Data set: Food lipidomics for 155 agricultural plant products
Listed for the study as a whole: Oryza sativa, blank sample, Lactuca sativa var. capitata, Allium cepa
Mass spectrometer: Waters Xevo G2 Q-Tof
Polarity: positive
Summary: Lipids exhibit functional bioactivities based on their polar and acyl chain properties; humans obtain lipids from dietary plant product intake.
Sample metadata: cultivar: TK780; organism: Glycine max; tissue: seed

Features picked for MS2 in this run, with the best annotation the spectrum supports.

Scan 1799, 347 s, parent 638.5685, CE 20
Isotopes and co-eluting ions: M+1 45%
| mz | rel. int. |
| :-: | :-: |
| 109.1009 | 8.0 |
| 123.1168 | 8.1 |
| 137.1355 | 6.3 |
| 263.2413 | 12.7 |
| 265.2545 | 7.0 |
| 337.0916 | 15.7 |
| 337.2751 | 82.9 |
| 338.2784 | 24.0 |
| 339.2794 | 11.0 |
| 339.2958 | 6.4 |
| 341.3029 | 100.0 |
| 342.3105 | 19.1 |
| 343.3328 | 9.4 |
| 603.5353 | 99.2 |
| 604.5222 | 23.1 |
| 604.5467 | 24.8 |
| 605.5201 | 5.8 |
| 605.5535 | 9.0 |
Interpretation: Head-group and chain ions give diacylglycerol: DG 18:0_18:2, C39H72O5, [M+NH4]+.
Peaks:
109.1009 C8H13+
123.1168 C9H15+
337.2751 C21H37O3+
341.3029 C21H41O3+
603.5353 C39H71O4+ (H2O + NH3 lost)

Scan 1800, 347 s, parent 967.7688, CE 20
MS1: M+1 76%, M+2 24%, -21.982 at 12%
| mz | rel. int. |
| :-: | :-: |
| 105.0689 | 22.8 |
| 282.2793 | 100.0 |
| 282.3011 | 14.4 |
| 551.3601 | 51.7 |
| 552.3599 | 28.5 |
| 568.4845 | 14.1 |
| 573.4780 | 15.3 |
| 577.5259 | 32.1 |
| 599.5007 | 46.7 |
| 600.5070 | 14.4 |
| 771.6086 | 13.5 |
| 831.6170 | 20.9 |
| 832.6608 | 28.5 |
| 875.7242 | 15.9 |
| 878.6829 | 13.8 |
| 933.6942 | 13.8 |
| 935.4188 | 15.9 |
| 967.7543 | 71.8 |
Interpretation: Composition C59H103N2O8+; not identified further. Another ion of the same compound would help confirm this. (p = 0.97).
Peaks:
105.0689 C8H9+
282.2793 C18H36NO+
551.3601 C31H51O8+
573.4780 C39H61N2O+
771.6086 C48H83O7+
832.6608 C50H90NO8+
875.7242 C56H95N2O5+ (C3H8O3 lost)
878.6829 C55H92NO7+ (C4H11NO lost)

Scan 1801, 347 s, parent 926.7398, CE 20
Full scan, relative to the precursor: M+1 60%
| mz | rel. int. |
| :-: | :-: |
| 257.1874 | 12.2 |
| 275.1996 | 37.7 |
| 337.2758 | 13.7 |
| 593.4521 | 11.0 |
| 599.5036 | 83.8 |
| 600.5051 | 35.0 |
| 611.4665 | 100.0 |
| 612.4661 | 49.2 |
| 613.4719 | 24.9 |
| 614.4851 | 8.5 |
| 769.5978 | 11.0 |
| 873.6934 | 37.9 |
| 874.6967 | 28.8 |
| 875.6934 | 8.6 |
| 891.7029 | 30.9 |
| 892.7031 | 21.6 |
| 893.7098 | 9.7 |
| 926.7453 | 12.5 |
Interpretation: Composition C57H100NO8+; not identified further. Likely class: Glycerolipids. (p = 0.99).
Peaks:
275.1996 C18H27O2+
599.5036 C39H67O4+
611.4665 C39H63O5+
612.4661 C38H62NO5+
769.5978 C48H81O7+
873.6934 C57H93O6+ (2 H2O + NH3 lost)
874.6967 C56H92NO6+ (CH8O2 lost)
891.7029 C57H95O7+ (H2O + NH3 lost)
892.7031 C56H94NO7+ (CH6O lost)
926.7453 C57H100NO8+ precursor

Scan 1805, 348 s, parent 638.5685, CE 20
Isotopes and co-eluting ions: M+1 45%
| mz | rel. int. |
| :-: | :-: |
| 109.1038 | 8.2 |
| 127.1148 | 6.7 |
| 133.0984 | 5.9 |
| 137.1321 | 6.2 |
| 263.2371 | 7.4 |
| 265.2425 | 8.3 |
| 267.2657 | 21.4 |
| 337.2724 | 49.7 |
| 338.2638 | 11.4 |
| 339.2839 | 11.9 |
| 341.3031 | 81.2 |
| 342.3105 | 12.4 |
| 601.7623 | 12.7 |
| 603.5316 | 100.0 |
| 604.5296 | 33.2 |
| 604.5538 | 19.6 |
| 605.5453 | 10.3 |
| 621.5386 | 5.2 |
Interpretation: Composition C39H76NO5+; not identified further. Likely class: Glycerolipids. (p = 1.00).
Peaks:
137.1321 C10H17+
263.2371 C18H31O+
337.2724 C21H37O3+
341.3031 C21H41O3+
603.5316 C39H71O4+ (H2O + NH3 lost)
604.5296 C38H70NO4+ (CH6O lost)

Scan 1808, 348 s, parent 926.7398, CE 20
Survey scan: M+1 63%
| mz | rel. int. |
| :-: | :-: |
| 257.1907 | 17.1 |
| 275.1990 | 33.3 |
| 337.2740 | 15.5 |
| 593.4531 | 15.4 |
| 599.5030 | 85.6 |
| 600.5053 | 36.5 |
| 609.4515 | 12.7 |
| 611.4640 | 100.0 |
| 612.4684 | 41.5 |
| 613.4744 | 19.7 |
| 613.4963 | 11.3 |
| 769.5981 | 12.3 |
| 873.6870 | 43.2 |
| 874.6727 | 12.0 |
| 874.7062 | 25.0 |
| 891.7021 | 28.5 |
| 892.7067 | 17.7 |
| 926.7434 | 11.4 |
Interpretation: Composition C57H100NO8+; not identified further. Likely class: Glycerolipids. (p = 0.99).
Peaks:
257.1907 C18H25O+
275.1990 C18H27O2+
337.2740 C21H37O3+
593.4531 C39H61O4+
599.5030 C39H67O4+
609.4515 C39H61O5+
611.4640 C39H63O5+
769.5981 C48H81O7+
874.7062 C57H94O6+•
891.7021 C57H95O7+ (H2O + NH3 lost)
892.7067 C56H94NO7+ (CH6O lost)
926.7434 C57H100NO8+ precursor

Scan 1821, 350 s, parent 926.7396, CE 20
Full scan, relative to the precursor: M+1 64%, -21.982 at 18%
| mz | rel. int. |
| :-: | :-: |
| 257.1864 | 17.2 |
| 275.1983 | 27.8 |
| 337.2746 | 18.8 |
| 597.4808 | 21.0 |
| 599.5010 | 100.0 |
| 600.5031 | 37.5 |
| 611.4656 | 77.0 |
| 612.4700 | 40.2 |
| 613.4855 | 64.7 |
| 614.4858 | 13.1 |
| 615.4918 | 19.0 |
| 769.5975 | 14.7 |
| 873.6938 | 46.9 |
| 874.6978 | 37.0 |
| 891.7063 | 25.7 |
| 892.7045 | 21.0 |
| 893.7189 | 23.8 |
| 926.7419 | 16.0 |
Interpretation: Composition C57H100NO8+; not identified further. Likely class: Glycerolipids. (p = 0.99).
Peaks:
337.2746 C21H37O3+
599.5010 C39H67O4+
611.4656 C39H63O5+
613.4855 C39H65O5+
769.5975 C48H81O7+
873.6938 C57H93O6+ (2 H2O + NH3 lost)
891.7063 C57H95O7+ (H2O + NH3 lost)
892.7045 C56H94NO7+ (CH6O lost)
926.7419 C57H100NO8+ precursor

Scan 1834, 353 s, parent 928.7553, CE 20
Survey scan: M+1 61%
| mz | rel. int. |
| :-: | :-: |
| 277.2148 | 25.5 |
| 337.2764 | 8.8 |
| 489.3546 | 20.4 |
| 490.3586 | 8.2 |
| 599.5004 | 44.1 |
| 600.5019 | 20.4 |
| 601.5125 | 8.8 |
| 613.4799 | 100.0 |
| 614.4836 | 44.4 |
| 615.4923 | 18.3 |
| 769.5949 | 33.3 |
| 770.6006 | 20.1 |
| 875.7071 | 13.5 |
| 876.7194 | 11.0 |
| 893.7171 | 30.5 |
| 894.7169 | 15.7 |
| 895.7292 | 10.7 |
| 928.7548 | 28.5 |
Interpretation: Composition C57H102NO8+; not identified further. (p = 0.97).
Peaks:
277.2148 C18H29O2+
599.5004 C39H67O4+
613.4799 C39H65O5+
769.5949 C48H81O7+
770.6006 C48H82O7+•
875.7071 C57H95O6+ (2 H2O + NH3 lost)
876.7194 C57H96O6+•
894.7169 C56H96NO7+ (CH6O lost)
895.7292 C56H97NO7+•
928.7548 C57H102NO8+ precursor

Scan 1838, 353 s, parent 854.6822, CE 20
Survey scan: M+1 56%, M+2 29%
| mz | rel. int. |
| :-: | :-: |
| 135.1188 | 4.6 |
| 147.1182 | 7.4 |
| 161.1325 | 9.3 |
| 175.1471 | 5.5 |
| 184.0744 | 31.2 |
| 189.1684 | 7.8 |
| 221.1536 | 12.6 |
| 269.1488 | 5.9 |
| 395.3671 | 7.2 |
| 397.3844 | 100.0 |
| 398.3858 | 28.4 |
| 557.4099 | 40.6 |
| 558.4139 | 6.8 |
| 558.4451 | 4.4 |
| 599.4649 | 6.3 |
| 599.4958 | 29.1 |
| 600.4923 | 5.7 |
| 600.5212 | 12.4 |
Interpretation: Unknown.

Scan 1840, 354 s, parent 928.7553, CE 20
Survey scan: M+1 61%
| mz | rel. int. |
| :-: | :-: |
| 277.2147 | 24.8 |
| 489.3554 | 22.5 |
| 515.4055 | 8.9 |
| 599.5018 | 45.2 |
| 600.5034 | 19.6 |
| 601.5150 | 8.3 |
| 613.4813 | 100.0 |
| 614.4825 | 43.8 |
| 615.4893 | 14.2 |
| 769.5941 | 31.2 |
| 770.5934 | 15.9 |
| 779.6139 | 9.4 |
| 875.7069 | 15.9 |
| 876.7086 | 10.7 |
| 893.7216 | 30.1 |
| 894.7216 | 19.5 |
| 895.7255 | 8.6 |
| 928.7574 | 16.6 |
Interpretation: Ion formula probably C57H102NO8+.
Peaks:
277.2147 C18H29O2+
489.3554 C30H49O5+
599.5018 C39H67O4+
613.4813 C39H65O5+
615.4893 C38H65NO5+•
769.5941 C48H81O7+
770.5934 C47H80NO7+
875.7069 C57H95O6+ (2 H2O + NH3 lost)
876.7086 C56H94NO6+ (CH8O2 lost)
893.7216 C57H97O7+ (H2O + NH3 lost)
894.7216 C56H96NO7+ (CH6O lost)
928.7574 C57H102NO8+ precursor

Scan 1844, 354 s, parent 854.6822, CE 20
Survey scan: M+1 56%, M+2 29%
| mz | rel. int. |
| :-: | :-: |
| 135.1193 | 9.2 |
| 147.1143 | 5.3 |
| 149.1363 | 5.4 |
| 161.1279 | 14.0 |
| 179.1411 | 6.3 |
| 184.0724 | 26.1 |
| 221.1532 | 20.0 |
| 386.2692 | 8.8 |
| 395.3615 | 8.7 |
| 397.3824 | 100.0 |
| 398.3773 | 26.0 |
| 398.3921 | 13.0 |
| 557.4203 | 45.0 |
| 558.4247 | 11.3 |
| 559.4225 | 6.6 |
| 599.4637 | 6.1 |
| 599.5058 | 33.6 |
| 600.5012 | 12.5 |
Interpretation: Composition C53H92NO7+; not identified further. Likely class: Steroids and steroid derivatives. (p = 0.94).
Peaks:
184.0724 C9H12O4+•
221.1532 C14H21O2+
386.2692 C24H36NO3+
397.3824 C29H49+
398.3773 C28H48N+
398.3921 C29H50+•
557.4203 C35H57O5+
599.4637 C38H63O5+
599.5058 C39H67O4+
600.5012 C38H66NO4+

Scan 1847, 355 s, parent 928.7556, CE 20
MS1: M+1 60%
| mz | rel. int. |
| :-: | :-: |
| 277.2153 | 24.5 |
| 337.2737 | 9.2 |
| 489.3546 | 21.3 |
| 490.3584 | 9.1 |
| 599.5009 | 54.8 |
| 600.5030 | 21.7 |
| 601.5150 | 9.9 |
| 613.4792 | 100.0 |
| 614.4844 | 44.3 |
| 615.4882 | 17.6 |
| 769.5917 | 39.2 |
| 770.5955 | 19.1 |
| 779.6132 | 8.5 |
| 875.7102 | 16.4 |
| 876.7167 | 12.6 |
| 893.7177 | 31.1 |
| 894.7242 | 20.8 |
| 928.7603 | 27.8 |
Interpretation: Ion formula probably C57H102NO8+.
Peaks:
277.2153 C18H29O2+
337.2737 C21H37O3+
599.5009 C39H67O4+
613.4792 C39H65O5+
875.7102 C57H95O6+ (2 H2O + NH3 lost)
876.7167 C57H96O6+•
893.7177 C57H97O7+ (H2O + NH3 lost)
928.7603 C57H102NO8+ precursor

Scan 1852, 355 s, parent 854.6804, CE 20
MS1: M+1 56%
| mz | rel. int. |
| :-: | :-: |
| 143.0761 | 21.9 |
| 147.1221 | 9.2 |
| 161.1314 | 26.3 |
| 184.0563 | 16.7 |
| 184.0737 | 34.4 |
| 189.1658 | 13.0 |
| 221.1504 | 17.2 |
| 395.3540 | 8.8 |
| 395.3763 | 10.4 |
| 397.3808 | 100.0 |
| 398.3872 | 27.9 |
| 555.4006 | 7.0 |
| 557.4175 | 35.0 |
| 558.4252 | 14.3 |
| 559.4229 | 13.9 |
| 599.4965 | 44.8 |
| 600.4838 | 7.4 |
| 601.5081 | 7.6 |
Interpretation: Unassigned.

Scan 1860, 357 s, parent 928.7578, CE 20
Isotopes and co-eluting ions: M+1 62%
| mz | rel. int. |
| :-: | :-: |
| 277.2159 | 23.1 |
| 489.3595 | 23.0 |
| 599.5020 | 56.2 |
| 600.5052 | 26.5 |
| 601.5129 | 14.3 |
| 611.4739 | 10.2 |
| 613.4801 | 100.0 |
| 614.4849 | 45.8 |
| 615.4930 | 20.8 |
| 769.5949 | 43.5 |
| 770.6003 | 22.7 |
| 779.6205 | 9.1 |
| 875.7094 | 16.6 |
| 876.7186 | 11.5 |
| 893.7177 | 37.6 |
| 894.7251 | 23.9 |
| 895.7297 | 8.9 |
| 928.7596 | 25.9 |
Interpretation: Ion formula probably C57H102NO8+.
Peaks:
277.2159 C18H29O2+
489.3595 C30H49O5+
599.5020 C39H67O4+
611.4739 C35H65NO7+•
613.4801 C39H65O5+
769.5949 C48H81O7+
875.7094 C57H95O6+ (2 H2O + NH3 lost)
876.7186 C57H96O6+•
893.7177 C57H97O7+ (H2O + NH3 lost)
894.7251 C57H98O7+•
928.7596 C57H102NO8+ precursor

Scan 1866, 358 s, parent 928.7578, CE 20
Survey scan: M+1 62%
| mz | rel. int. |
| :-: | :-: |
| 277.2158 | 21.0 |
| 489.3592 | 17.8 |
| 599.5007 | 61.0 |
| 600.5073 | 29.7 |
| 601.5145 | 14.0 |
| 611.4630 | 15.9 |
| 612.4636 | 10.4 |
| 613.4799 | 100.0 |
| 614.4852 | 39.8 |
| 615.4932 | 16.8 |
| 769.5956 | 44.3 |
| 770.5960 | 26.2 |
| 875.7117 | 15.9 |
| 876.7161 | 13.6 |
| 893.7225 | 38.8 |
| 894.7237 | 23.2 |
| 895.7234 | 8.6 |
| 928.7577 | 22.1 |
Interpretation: Composition C57H102NO8+; not identified further. (p = 0.97).
Peaks:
277.2158 C18H29O2+
489.3592 C30H49O5+
599.5007 C39H67O4+
612.4636 C38H62NO5+
613.4799 C39H65O5+
769.5956 C48H81O7+
770.5960 C47H80NO7+
875.7117 C57H95O6+ (2 H2O + NH3 lost)
876.7161 C57H96O6+•
893.7225 C57H97O7+ (H2O + NH3 lost)
894.7237 C56H96NO7+ (CH6O lost)
928.7577 C57H102NO8+ precursor

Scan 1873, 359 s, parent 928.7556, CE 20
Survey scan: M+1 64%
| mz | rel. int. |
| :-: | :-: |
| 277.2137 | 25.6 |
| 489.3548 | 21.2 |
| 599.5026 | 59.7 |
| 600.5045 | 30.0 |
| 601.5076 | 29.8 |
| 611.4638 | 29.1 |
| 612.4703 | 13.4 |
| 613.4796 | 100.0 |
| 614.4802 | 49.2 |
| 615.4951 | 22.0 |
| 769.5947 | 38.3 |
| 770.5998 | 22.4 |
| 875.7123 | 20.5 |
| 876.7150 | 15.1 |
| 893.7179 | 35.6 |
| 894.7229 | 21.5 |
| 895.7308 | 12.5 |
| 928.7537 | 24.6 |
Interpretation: Composition C57H102NO8+; not identified further. (p = 0.97).
Peaks:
599.5026 C39H67O4+
611.4638 C39H63O5+
613.4796 C39H65O5+
615.4951 C39H67O5+
769.5947 C48H81O7+
875.7123 C57H95O6+ (2 H2O + NH3 lost)
876.7150 C57H96O6+•
893.7179 C57H97O7+ (H2O + NH3 lost)
894.7229 C56H96NO7+ (CH6O lost)
895.7308 C56H97NO7+•
928.7537 C57H102NO8+ precursor

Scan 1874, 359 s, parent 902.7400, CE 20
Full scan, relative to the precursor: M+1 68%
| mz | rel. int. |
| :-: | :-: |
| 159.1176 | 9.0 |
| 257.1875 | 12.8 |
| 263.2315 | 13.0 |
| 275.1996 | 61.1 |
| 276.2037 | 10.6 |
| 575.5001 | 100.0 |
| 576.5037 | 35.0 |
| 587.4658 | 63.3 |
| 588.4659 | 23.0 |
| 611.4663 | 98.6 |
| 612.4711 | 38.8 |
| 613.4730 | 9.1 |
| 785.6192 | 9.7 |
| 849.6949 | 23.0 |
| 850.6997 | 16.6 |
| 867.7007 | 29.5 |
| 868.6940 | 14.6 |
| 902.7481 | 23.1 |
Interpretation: Composition C55H100NO8+; not identified further. Likely class: Glycerolipids. (p = 0.98).
Peaks:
159.1176 C12H15+
275.1996 C18H27O2+
575.5001 C37H67O4+
587.4658 C37H63O5+
588.4659 C36H62NO5+
849.6949 C55H93O6+ (2 H2O + NH3 lost)
850.6997 C55H94O6+•
902.7481 C55H100NO8+ precursor

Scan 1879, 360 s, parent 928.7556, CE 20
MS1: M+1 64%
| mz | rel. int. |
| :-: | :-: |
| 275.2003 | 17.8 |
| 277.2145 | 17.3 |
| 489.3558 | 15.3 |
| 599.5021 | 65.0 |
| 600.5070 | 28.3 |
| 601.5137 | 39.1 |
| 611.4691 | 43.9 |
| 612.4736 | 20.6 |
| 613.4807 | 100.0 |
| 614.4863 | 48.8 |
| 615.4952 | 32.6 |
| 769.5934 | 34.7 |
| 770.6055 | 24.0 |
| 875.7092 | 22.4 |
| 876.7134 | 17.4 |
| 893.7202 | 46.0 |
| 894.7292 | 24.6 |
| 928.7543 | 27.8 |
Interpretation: Ion formula probably C57H102NO8+.
Peaks:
275.2003 C18H27O2+
277.2145 C18H29O2+
489.3558 C30H49O5+
599.5021 C39H67O4+
611.4691 C39H63O5+
613.4807 C39H65O5+
615.4952 C39H67O5+
769.5934 C48H81O7+
770.6055 C48H82O7+•
875.7092 C57H95O6+ (2 H2O + NH3 lost)
893.7202 C57H97O7+ (H2O + NH3 lost)
894.7292 C57H98O7+•
928.7543 C57H102NO8+ precursor

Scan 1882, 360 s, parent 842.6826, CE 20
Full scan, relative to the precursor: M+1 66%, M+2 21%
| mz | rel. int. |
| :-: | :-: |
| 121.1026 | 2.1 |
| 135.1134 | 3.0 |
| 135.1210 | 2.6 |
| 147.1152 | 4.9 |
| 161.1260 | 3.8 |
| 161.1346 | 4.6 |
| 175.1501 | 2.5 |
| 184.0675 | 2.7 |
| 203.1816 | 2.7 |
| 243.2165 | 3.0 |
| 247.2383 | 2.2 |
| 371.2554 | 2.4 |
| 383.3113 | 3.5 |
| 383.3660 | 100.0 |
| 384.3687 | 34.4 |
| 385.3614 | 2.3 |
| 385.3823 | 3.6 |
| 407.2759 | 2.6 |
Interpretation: Not annotated.

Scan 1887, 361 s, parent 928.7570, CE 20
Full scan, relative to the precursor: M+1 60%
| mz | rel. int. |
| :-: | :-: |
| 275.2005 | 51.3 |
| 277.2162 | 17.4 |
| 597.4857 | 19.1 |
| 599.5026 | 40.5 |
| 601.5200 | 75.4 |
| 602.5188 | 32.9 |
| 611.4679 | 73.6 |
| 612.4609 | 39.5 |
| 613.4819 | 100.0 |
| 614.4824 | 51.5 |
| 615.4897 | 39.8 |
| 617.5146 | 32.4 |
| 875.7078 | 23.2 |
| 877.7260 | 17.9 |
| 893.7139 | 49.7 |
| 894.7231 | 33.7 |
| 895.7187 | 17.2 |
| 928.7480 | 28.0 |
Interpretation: Composition C57H102NO8+; not identified further. Likely class: Glycerolipids. (p = 0.98).
Peaks:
275.2005 C18H27O2+
277.2162 C18H29O2+
597.4857 C39H65O4+
599.5026 C39H67O4+
601.5200 C39H69O4+
611.4679 C39H63O5+
612.4609 C38H62NO5+
613.4819 C39H65O5+
615.4897 C38H65NO5+•
617.5146 C39H69O5+
875.7078 C57H95O6+ (2 H2O + NH3 lost)
894.7231 C56H96NO7+ (CH6O lost)

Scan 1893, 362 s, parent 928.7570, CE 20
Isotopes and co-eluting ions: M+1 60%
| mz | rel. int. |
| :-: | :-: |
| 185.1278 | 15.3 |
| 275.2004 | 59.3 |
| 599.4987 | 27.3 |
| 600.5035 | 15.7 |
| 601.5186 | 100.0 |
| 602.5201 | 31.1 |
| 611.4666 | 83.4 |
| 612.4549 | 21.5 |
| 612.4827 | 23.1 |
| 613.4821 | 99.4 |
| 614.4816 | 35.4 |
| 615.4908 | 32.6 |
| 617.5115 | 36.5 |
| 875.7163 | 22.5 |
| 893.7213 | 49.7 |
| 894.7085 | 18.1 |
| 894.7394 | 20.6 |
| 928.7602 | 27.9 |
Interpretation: Composition C57H102NO8+; not identified further. Likely class: Glycerolipids. (p = 0.98).
Peaks:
275.2004 C18H27O2+
601.5186 C39H69O4+
611.4666 C39H63O5+
612.4827 C35H66NO7+
613.4821 C39H65O5+
614.4816 C38H64NO5+
617.5115 C39H69O5+
875.7163 C57H95O6+ (2 H2O + NH3 lost)
893.7213 C57H97O7+ (H2O + NH3 lost)
928.7602 C57H102NO8+ precursor

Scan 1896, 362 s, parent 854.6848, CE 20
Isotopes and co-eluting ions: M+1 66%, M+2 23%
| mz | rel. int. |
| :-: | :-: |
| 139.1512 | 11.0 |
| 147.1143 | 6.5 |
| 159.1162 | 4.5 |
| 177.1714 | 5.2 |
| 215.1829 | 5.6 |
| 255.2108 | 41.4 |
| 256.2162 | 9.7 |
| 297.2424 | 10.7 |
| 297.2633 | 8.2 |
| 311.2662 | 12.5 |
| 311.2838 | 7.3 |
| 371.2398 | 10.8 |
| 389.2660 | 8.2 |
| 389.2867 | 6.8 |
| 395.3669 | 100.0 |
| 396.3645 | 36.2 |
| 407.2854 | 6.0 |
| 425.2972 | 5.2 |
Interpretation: Composition C53H92NO7+; not identified further. Likely class: Steroids and steroid derivatives. (p = 0.96).
Peaks:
159.1162 C12H15+
255.2108 C19H27+
297.2424 C18H33O3+
395.3669 C29H47+
396.3645 C28H46N+

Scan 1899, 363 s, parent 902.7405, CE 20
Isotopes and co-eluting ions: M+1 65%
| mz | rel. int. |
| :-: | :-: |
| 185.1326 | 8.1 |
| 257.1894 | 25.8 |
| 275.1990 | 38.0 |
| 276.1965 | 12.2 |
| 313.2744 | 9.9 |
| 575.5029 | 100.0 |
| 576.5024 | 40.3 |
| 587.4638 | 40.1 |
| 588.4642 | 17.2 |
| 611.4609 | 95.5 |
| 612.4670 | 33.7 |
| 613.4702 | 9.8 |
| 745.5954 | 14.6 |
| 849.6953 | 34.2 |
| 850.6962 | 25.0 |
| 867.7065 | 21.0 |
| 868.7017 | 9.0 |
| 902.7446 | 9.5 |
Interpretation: Composition C55H100NO8+; not identified further. Likely class: Glycerolipids. (p = 0.98).
Peaks:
185.1326 C14H17+
257.1894 C18H25O+
275.1990 C18H27O2+
276.1965 C17H26NO2+
313.2744 C19H37O3+
575.5029 C37H67O4+
576.5024 C36H66NO4+
587.4638 C37H63O5+
745.5954 C46H81O7+
849.6953 C55H93O6+ (2 H2O + NH3 lost)
850.6962 C54H92NO6+ (CH8O2 lost)
867.7065 C55H95O7+ (H2O + NH3 lost)
868.7017 C54H94NO7+ (CH6O lost)
902.7446 C55H100NO8+ precursor

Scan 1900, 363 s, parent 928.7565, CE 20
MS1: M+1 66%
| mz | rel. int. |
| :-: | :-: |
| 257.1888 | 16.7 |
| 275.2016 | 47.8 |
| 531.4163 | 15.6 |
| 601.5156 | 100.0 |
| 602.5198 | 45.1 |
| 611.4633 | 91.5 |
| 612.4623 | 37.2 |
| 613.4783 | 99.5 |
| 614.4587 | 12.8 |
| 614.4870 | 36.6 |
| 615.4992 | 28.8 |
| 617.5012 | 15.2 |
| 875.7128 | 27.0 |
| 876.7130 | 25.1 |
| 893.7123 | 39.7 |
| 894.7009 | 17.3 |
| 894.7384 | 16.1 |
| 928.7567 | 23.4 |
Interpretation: Composition C57H102NO8+; not identified further. Likely class: Glycerolipids. (p = 0.98).
Peaks:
257.1888 C18H25O+
275.2016 C18H27O2+
601.5156 C39H69O4+
611.4633 C39H63O5+
612.4623 C38H62NO5+
614.4587 C34H64NO8+
614.4870 C39H66O5+•
615.4992 C39H67O5+
875.7128 C57H95O6+ (2 H2O + NH3 lost)
876.7130 C56H94NO6+ (CH8O2 lost)
928.7567 C57H102NO8+ precursor

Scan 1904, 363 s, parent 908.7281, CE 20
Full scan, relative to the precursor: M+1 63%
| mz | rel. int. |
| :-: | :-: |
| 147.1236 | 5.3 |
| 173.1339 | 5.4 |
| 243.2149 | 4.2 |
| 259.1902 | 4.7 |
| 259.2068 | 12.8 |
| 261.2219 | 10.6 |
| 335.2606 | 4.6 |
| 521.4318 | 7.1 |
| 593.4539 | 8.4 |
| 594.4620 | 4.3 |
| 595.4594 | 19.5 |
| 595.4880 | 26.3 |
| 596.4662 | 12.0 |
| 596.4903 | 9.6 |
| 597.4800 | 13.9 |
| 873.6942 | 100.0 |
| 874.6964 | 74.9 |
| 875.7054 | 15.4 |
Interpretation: Composition C57H98NO7+; not identified further. Likely class: Glycerolipids. (p = 0.97).
Peaks:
259.1902 C14H27O4+
259.2068 C18H27O+
261.2219 C18H29O+
593.4539 C39H61O4+
596.4662 C38H62NO4+
873.6942 C57H93O6+ (H2O + NH3 lost)
874.6964 C56H92NO6+ (CH6O lost)
875.7054 C56H93NO6+•

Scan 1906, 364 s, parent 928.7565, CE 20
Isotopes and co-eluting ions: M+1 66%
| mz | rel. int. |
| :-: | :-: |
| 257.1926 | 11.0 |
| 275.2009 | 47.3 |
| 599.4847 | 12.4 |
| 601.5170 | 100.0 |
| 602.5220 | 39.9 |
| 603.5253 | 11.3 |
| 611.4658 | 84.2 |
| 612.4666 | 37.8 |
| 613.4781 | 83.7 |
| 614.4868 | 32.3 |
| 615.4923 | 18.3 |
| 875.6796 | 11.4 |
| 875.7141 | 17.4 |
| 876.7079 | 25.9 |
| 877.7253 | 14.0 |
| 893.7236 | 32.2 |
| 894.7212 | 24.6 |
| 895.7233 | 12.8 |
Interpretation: Composition C57H102NO8+; not identified further. Likely class: Glycerolipids. (p = 0.98).
Peaks:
275.2009 C18H27O2+
599.4847 C35H67O7+
601.5170 C39H69O4+
611.4658 C39H63O5+
614.4868 C39H66O5+•
875.7141 C57H95O6+ (2 H2O + NH3 lost)
876.7079 C56H94NO6+ (CH8O2 lost)
893.7236 C57H97O7+ (H2O + NH3 lost)
894.7212 C56H96NO7+ (CH6O lost)
895.7233 C56H97NO7+•

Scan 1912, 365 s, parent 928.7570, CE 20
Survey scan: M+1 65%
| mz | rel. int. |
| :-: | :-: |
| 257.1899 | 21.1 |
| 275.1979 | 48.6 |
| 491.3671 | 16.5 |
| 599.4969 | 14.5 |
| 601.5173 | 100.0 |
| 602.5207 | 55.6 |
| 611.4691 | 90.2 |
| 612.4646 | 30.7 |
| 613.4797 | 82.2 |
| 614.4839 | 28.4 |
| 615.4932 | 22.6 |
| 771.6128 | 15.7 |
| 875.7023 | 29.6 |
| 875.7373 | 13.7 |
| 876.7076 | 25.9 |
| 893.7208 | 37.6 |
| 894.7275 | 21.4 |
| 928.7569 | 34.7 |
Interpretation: Composition C57H102NO8+; not identified further. Likely class: Glycerolipids. (p = 0.98).
Peaks:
257.1899 C18H25O+
491.3671 C37H47+
601.5173 C39H69O4+
611.4691 C39H63O5+
612.4646 C38H62NO5+
613.4797 C39H65O5+
771.6128 C48H83O7+
875.7373 C54H99O8+ (C3H3N lost)
876.7076 C56H94NO6+ (CH8O2 lost)
893.7208 C57H97O7+ (H2O + NH3 lost)
894.7275 C57H98O7+•
928.7569 C57H102NO8+ precursor

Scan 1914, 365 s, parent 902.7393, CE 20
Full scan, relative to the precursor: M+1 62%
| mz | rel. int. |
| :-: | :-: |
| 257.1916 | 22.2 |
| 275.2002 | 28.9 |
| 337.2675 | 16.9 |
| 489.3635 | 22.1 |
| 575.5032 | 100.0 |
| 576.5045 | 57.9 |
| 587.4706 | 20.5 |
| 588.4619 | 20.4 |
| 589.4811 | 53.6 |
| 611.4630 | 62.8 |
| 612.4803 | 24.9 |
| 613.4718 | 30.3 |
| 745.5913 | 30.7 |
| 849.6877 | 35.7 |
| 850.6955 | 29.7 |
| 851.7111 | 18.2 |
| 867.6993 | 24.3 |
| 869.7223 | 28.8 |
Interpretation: Composition C55H100NO8+; not identified further. Likely class: Glycerolipids. (p = 0.98).
Peaks:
257.1916 C18H25O+
275.2002 C18H27O2+
575.5032 C37H67O4+
587.4706 C37H63O5+
588.4619 C36H62NO5+
589.4811 C37H65O5+
612.4803 C35H66NO7+
613.4718 C38H63NO5+•
850.6955 C54H92NO6+ (CH8O2 lost)

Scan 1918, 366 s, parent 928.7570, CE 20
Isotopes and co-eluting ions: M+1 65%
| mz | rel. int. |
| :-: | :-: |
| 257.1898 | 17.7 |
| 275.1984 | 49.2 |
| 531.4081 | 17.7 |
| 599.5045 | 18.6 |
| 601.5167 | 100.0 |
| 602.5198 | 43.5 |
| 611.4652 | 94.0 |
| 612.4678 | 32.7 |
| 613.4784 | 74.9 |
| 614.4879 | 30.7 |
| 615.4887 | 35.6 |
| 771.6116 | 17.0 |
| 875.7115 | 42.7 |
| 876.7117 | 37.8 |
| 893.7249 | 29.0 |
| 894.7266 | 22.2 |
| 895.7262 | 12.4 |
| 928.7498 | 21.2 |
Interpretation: Composition C57H102NO8+; not identified further. Likely class: Glycerolipids. (p = 0.98).
Peaks:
257.1898 C18H25O+
599.5045 C39H67O4+
601.5167 C39H69O4+
611.4652 C39H63O5+
614.4879 C39H66O5+•
615.4887 C38H65NO5+•
771.6116 C48H83O7+
875.7115 C57H95O6+ (2 H2O + NH3 lost)
876.7117 C56H94NO6+ (CH8O2 lost)
893.7249 C57H97O7+ (H2O + NH3 lost)
894.7266 C57H98O7+•
895.7262 C56H97NO7+•
928.7498 C57H102NO8+ precursor

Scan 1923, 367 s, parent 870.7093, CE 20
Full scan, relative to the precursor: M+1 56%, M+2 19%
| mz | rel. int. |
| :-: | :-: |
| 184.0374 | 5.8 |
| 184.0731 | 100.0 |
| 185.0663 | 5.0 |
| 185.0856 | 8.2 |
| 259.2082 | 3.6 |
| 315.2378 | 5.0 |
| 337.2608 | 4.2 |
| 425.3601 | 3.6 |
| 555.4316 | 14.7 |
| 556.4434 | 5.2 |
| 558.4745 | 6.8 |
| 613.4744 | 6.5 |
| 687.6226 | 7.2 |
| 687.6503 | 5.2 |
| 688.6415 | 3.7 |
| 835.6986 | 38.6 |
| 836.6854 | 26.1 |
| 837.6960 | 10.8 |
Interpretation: Not annotated.
